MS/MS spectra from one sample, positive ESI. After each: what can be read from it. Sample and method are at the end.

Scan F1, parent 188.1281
97.101(100) = C7H13+ (loss of C2H5NO3), 125.096(87) = C8H13O+ (loss of CH5NO2), 83.086(29) = C6H11+, 142.123(20) = C8H16NO+ (loss of CH2O2), 107.086(18) = C8H11+ (loss of CH7NO3), 79.054(10) = C6H7+, 171.102(8) = C9H15O3+ (loss of NH3), 81.070(7) = C6H9+, 100.112(6) = C6H14N+ (loss of C3H4O3), 188.129(6) = precursor
Annotation: Composition C9H18NO3+; not identified further. Estimated probability 1.00. RT = 650 s

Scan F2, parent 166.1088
125.082(100) = C5H9N4+ (loss of C2H3N), 166.109(30) = precursor, 124.087(18) = C6H10N3+ (loss of CH2N2), 149.082(17) = C7H9N4+ (loss of NH3)
Annotation: Composition C7H12N5+; not identified further. Estimated probability 1.00. RT = 680 s

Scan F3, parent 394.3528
89.060(100), 195.123(90) = C8H19O5+, 133.086(58), 377.327(57) = C21H45O5+ (loss of NH3), 85.101(36) = C6H13+, 112.076(34), 130.086(29), 177.112(13), 151.097(10) = C6H15O4+, 107.070(6) = C4H11O3+
Annotation: Composition C21H48NO5+; not identified further. Class: Organooxygen compounds. Estimated probability 0.99. RT = 659 s

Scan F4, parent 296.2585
279.232(100) = C18H31O2+ (loss of NH3), 95.086(74) = C7H11+, 81.070(74) = C6H9+, 121.101(61), 153.128(54) = C10H17O+, 135.117(49) = C10H15+, 261.222(47) = C18H29O+ (loss of H2O + NH3), 109.101(46) = C8H13+, 107.086(40) = C8H11+, 93.070(37) = C7H9+
Annotation: Composition C18H34NO2+; not identified further. Estimated probability 1.00. RT = 624 s

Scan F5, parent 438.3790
89.060(100), 133.086(67), 239.149(59) = C10H23O6+, 421.352(13) = C23H49O6+ (loss of NH3), 177.112(12), 85.101(9) = C6H13+, 173.137(9), 154.123(9) = C9H16NO+, 172.134(8) = C9H18NO2+, 151.097(8) = C6H15O4+
Annotation: C23H52NO6+; most likely C23H48O6 as [M+NH4]+. No structure assigned. Class: Organooxygen compounds. Estimated probability 0.95. RT = 673 s.
Ranked candidates for C23H48O6 [M+NH4]+: 2-[2-[2-[2-(2-tridecoxyethoxy)ethoxy]ethoxy]ethoxy]ethanol, CCCCCCCCCCCCCOCCOCCOCCOCCOCCO (30%) | not listed (70%)

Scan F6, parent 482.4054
89.060(100), 133.086(67), 85.101(31) = C6H13+, 283.175(31) = C12H27O7+, 465.379(29) = C25H53O7+ (loss of NH3), 177.112(20), 156.139(5) = C9H18NO+, 111.117(4) = C8H15+, 239.149(4) = C10H23O6+, 195.123(4) = C8H19O5+
Annotation: C25H56NO7+; most likely C25H52O7 as [M+NH4]+. No structure assigned. Class: Organooxygen compounds. Estimated probability 0.97. RT = 656 s.
Ranked candidates for C25H52O7 [M+NH4]+: CCCCCCCCCCCCCOCCOCCOCCOCCOCCOCCO (30%) | CC(C)CCCCCCCCCCOCCOCCOCCOCCOCCOCCO (9%) | not listed (61%)

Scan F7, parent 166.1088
125.082(100) = C5H9N4+ (loss of C2H3N), 166.109(32) = precursor, 124.087(20) = C6H10N3+ (loss of CH2N2), 149.082(17) = C7H9N4+ (loss of NH3)
Annotation: Composition C7H12N5+; not identified further. Estimated probability 1.00. RT = 686 s

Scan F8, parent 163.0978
122.071(100) = C6H8N3+ (loss of C2H3N), 163.098(99) = precursor, 123.079(44), 82.053(42), 81.045(39) = C4H5N2+ (loss of C4H6N2), 136.087(29) = C7H10N3+ (loss of HCN), 140.082(27), 95.060(11) = C5H7N2+ (loss of C3H4N2), 97.076(10) = C5H9N2+ (loss of C3H2N2), 121.076(3)
Annotation: Composition C8H11N4+; not identified further. Estimated probability 1.00. RT = 678 s

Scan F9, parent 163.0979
122.071(100) = C6H8N3+ (loss of C2H3N), 163.098(98) = precursor, 123.079(44), 82.053(43), 81.045(37) = C4H5N2+ (loss of C4H6N2), 136.087(28) = C7H10N3+ (loss of HCN), 140.082(25), 97.076(13) = C5H9N2+ (loss of C3H2N2), 95.060(10) = C5H7N2+ (loss of C3H4N2), 121.076(3)
Annotation: Composition C8H11N4+; not identified further. Estimated probability 1.00. RT = 691 s

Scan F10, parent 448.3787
85.065(100) = C5H9O+, 166.123(41) = C10H16NO+, 149.096(29) = C10H13O+, 199.133(24) = C11H19O3+, 93.070(20) = C7H9+, 133.101(19) = C10H13+, 151.112(16) = C10H15O+, 107.086(14) = C8H11+, 121.101(14), 167.107(13) = C10H15O2+
Annotation: Composition C28H50NO3+; not identified further. Estimated probability 0.99. RT = 677 s

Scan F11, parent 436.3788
154.123(100) = C9H16NO+, 172.133(94) = C9H18NO2+, 109.101(17) = C8H13+, 87.044(12) = C4H7O2+, 137.096(9), 119.086(7), 418.369(6), 95.086(5) = C7H11+, 155.107(4) = C9H15O2+, 93.070(3) = C7H9+
Annotation: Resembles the [M+H]+ spectrum of FA 18:1 amide of gamma-aminobutyric acid (m/z 368.3159); the precursor differs by +C5H8. 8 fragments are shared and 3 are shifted. That gives C27H49NO3 ([M+H]+). The link is tentative. RT = 689 s

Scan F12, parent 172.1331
109.101(100) = C8H13+ (loss of CH5NO2), 155.107(18) = C9H15O2+ (loss of NH3), 119.086(8) = C9H11+ (loss of 2 H2O + NH3), 95.086(7) = C7H11+ (loss of C2H7NO2), 137.096(6) = C9H13O+ (loss of H2O + NH3), 81.070(5) = C6H9+ (loss of C3H9NO2), 83.086(5) = C6H11+ (loss of C3H7NO2), 111.080(4) = C7H11O+ (loss of C2H7NO), 91.054(3), 172.133(3) = precursor
Annotation: C9H18NO2+; most likely C9H14O2 as [M+NH4]+. No structure assigned. Estimated probability 0.83. RT = 649 s

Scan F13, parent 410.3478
89.060(100), 133.086(55), 393.321(32) = C21H45O6+ (loss of NH3), 85.101(29) = C6H13+, 239.149(25) = C10H23O6+, 177.112(13), 195.123(7) = C8H19O5+, 243.232(6), 151.097(6) = C6H15O4+, 97.101(4)
Annotation: C21H48NO6+; most likely C21H44O6 as [M+NH4]+. No structure assigned. Class: Organooxygen compounds. Estimated probability 0.93. RT = 644 s

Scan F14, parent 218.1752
156.138(100) = C9H18NO+ (loss of C2H6O2), 174.149(33) = C9H20NO2+ (loss of C2H4O), 100.076(12) = C5H10NO+, 118.086(10) = C5H12NO2+, 218.175(6) = precursor, 200.166(4), 160.120(3)
Annotation: Composition C11H24NO3+; not identified further. Estimated probability 1.00. RT = 651 s

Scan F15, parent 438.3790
89.060(100), 133.086(75), 239.149(55) = C10H23O6+, 421.353(42) = C23H49O6+ (loss of NH3), 85.101(40) = C6H13+, 103.039(16) = C4H7O3+, 177.112(14), 103.075(12) = C5H11O2+, 151.097(7) = C6H15O4+, 147.117(7) = C11H15+
Annotation: C23H52NO6+; most likely C23H48O6 as [M+NH4]+. No structure assigned. Class: Organooxygen compounds. Estimated probability 0.95. RT = 655 s.
Ranked candidates for C23H48O6 [M+NH4]+: 2-[2-[2-[2-(2-tridecoxyethoxy)ethoxy]ethoxy]ethoxy]ethanol, CCCCCCCCCCCCCOCCOCCOCCOCCOCCO (30%) | not listed (70%)

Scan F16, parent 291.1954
193.122(100) = C12H17O2+ (loss of C6H10O), 137.060(27) = C8H9O2+, 151.075(14) = C9H11O2+, 175.112(12) = C12H15O+, 151.112(8) = C10H15O+, 135.080(6) = C9H11O+, 95.049(5) = C6H7O+, 179.107(5) = C11H15O2+, 221.117(5) = C13H17O3+ (loss of C5H10), 175.058(4)
Annotation: Composition C18H27O3+; not identified further. Estimated probability 1.00. RT = 634 s

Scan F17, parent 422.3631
140.107(100) = C8H14NO+, 158.118(51) = C8H16NO2+, 95.086(19) = C7H11+, 166.123(13), 97.101(11) = C7H13+, 149.096(8), 123.080(5), 81.070(4) = C6H9+, 167.107(3), 122.096(3)
Annotation: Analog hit: FA 18:1 amide of gamma-aminobutyric acid | [M+H]+ | delta +54.0470 | +C4H6. (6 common, 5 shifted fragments) That gives C26H47NO3 ([M+H]+). The formula is firmer than the structure. RT = 689 s

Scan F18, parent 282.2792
282.279(100) = precursor, 97.101(43) = C7H13+, 83.086(40) = C6H11+, 247.242(35) = C18H31+ (loss of H2O + NH3), 95.086(31) = C7H11+, 265.253(29) = C18H33O+ (loss of NH3), 81.070(28) = C6H9+, 135.117(27) = C10H15+, 109.101(21) = C8H13+, 111.117(20) = C8H15+
Annotation: Composition C18H36NO+; not identified further. Class: Fatty Acyls. Estimated probability 1.00. RT = 682 s

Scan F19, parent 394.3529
195.123(100) = C8H19O5+, 89.060(92), 133.086(50), 85.101(16) = C6H13+, 377.327(9) = C21H45O5+ (loss of NH3), 151.097(8) = C6H15O4+, 177.113(8), 107.070(7) = C4H11O3+, 394.350(6) = precursor, 112.076(3)
Annotation: C21H48NO5+; most likely C21H44O5 as [M+NH4]+. No structure assigned. Class: Organooxygen compounds. Estimated probability 0.97. RT = 671 s.
Ranked candidates for C21H44O5 [M+NH4]+: 2-[2-[2-(2-tridecoxyethoxy)ethoxy]ethoxy]ethanol, CCCCCCCCCCCCCOCCOCCOCCOCCO (13%) | 2-[2-[2-(2-tridecan-7-yloxyethoxy)ethoxy]ethoxy]ethanol, CCCCCCC(CCCCCC)OCCOCCOCCOCCO (6%) | CCCCCCCCCCCC(C)OCCOCCOCCOCCO (in silico) (4%) | not listed (77%)

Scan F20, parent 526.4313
89.060(100), 133.086(73), 327.202(34) = C14H31O8+, 177.112(18), 85.101(9) = C6H13+, 107.086(8) = C8H11+, 509.404(6) = C27H57O8+ (loss of NH3), 149.096(6) = C10H13O+, 217.159(5) = C15H21O+, 93.070(5) = C7H9+
Annotation: C27H60NO8+; most likely C27H56O8 as [M+NH4]+. No structure assigned. Class: Organooxygen compounds. Estimated probability 0.94. RT = 672 s.
Ranked candidates for C27H56O8 [M+NH4]+: CCCCCCCCCCCCCOCCOCCOCCOCCOCCOCCOCCO (19%) | CCCCCCCCCCCC(C)OCCOCCOCCOCCOCCOCCOCCO (in silico) (10%) | not listed (71%)

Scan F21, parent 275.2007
189.127(100) = C13H17O+ (loss of C5H10O), 207.138(40) = C13H19O2+ (loss of C5H8), 161.096(30) = C11H13O+, 215.143(16) = C15H19O+ (loss of C3H8O), 171.117(11) = C13H15+, 275.199(9) = precursor, 233.154(9) = C15H21O2+ (loss of C3H6), 217.159(7) = C15H21O+ (loss of C3H6O), 133.101(6) = C10H13+, 205.122(6) = C13H17O2+ (loss of C5H10)
Annotation: Composition C18H27O2+; not identified further. Estimated probability 1.00. RT = 620 s

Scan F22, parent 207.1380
189.127(100) = C13H17O+ (loss of H2O), 161.096(57) = C11H13O+ (loss of C2H6O), 207.139(28) = precursor, 171.117(19) = C13H15+ (loss of 2 H2O), 133.101(17) = C10H13+ (loss of C3H6O2), 95.086(12) = C7H11+, 149.096(12) = C10H13O+ (loss of C3H6O), 119.086(10) = C9H11+ (loss of C4H8O2), 123.080(9), 109.101(9) = C8H13+ (loss of C5H6O2)
Annotation: Composition C13H19O2+; not identified further. Estimated probability 1.00. Possibly an in-source product of F21. RT = 620 s

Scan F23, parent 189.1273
189.128(100) = precursor, 161.096(52) = C11H13O+ (loss of C2H4), 133.101(47) = C10H13+ (loss of C3H4O), 171.117(34) = C13H15+ (loss of H2O), 147.117(21) = C11H15+ (loss of C2H2O), 119.086(20) = C9H11+ (loss of C4H6O), 161.132(17) = C12H17+ (loss of CO), 156.094(14) = C12H12+•, 143.086(13) = C11H11+ (loss of C2H6O), 105.070(12) = C8H9+ (loss of C5H8O)
Annotation: Composition C13H17O+; not identified further. Estimated probability 1.00. Co-elutes with F21, which gives this ion as a fragment: possibly formed in the source. RT = 621 s

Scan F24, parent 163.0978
163.098(100) = precursor, 122.071(99) = C6H8N3+ (loss of C2H3N), 123.079(45), 82.053(41), 81.045(38) = C4H5N2+ (loss of C4H6N2), 136.087(29) = C7H10N3+ (loss of HCN), 140.082(27), 95.060(10) = C5H7N2+ (loss of C3H4N2), 97.076(10) = C5H9N2+ (loss of C3H2N2), 121.076(3)
Annotation: Composition C8H11N4+; not identified further. Estimated probability 1.00. RT = 685 s

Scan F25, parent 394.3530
195.123(100) = C8H19O5+, 89.060(91), 133.086(53), 377.326(34) = C21H45O5+ (loss of NH3), 85.101(23) = C6H13+, 113.060(19) = C6H9O2+, 95.049(17) = C6H7O+, 177.112(11), 394.349(11) = precursor, 151.097(10) = C6H15O4+
Annotation: C21H48NO5+; most likely C21H44O5 as [M+NH4]+. No structure assigned. Class: Organooxygen compounds. Estimated probability 0.92. RT = 665 s.
Ranked candidates for C21H44O5 [M+NH4]+: 2-[2-[2-(2-tridecoxyethoxy)ethoxy]ethoxy]ethanol, CCCCCCCCCCCCCOCCOCCOCCOCCO (13%) | 2-[2-[2-(2-tridecan-7-yloxyethoxy)ethoxy]ethoxy]ethanol, CCCCCCC(CCCCCC)OCCOCCOCCOCCO (6%) | CCCCCCCCCCCC(C)OCCOCCOCCOCCO (in silico) (4%) | not listed (77%)

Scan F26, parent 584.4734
89.060(100) = C4H9O2+, 133.086(56) = C6H13O3+, 140.107(41), 158.118(32) = C8H16NO2+, 371.229(18) = C16H35O9+, 95.086(16) = C7H11+, 177.113(15) = C8H17O4+, 97.101(11) = C7H13+, 121.101(10), 159.118(9) = C12H15+
Annotation: Composition C30H66NO9+; not identified further. Class: Organooxygen compounds. Estimated probability 0.99. RT = 686 s

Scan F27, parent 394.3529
89.060(100), 195.123(100) = C8H19O5+, 377.327(73) = C21H45O5+ (loss of NH3), 133.086(52), 85.101(46) = C6H13+, 394.352(37) = precursor, 151.097(18) = C6H15O4+, 87.044(13) = C4H7O2+, 177.113(12), 321.225(12)
Annotation: C21H48NO5+; most likely C21H44O5 as [M+NH4]+. No structure assigned. Class: Organooxygen compounds. Estimated probability 0.90. RT = 653 s.
Ranked candidates for C21H44O5 [M+NH4]+: 2-[2-[2-(2-tridecoxyethoxy)ethoxy]ethoxy]ethanol, CCCCCCCCCCCCCOCCOCCOCCOCCO (13%) | 2-[2-[2-(2-tridecan-7-yloxyethoxy)ethoxy]ethoxy]ethanol, CCCCCCC(CCCCCC)OCCOCCOCCOCCO (6%) | CCCCCCCCCCCC(C)OCCOCCOCCOCCO (in silico) (4%) | not listed (77%)

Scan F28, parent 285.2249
285.225(100) = precursor, 95.086(12) = C7H11+, 109.101(11) = C8H13+, 83.086(9) = C6H11+, 81.070(8) = C6H9+, 123.117(8) = C9H15+, 97.101(8) = C7H13+, 77.006(5) = C2H5OS+, 111.117(4) = C8H15+, 137.133(4) = C10H17+
Annotation: C17H33OS+; most likely C17H32OS as [M+H]+. No structure assigned. Estimated probability 0.91. RT = 647 s

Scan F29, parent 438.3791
89.060(100), 133.086(76), 239.149(54) = C10H23O6+, 421.353(36) = C23H49O6+ (loss of NH3), 85.101(28) = C6H13+, 177.112(14), 195.123(6) = C8H19O5+, 151.097(6) = C6H15O4+, 111.117(4), 203.144(4)
Annotation: C23H52NO6+; most likely C23H48O6 as [M+NH4]+. No structure assigned. Class: Organooxygen compounds. Estimated probability 0.98. RT = 660 s.
Ranked candidates for C23H48O6 [M+NH4]+: 2-[2-[2-[2-(2-tridecoxyethoxy)ethoxy]ethoxy]ethoxy]ethanol, CCCCCCCCCCCCCOCCOCCOCCOCCOCCO (30%) | not listed (70%)

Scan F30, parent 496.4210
89.060(100), 133.086(67), 283.175(60) = C12H27O7+, 177.112(20), 195.123(5) = C8H19O5+, 239.149(4) = C10H23O6+
Annotation: C26H58NO7+; most likely C26H54O7 as [M+NH4]+. No structure assigned. Class: Organooxygen compounds. Estimated probability 0.92. RT = 680 s.
Ranked candidates for C26H54O7 [M+NH4]+: 3,6,9,12,15,18-Hexaoxadotriacontan-1-ol, CCCCCCCCCCCCCCOCCOCCOCCOCCOCCOCCO (30%) | CCCCCCCCCCCCC(C)OCCOCCOCCOCCOCCOCCO (in silico) (7%) | not listed (63%)

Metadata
Source given for the study: environmental samples
Mass spectrometer: Q Exactive
Study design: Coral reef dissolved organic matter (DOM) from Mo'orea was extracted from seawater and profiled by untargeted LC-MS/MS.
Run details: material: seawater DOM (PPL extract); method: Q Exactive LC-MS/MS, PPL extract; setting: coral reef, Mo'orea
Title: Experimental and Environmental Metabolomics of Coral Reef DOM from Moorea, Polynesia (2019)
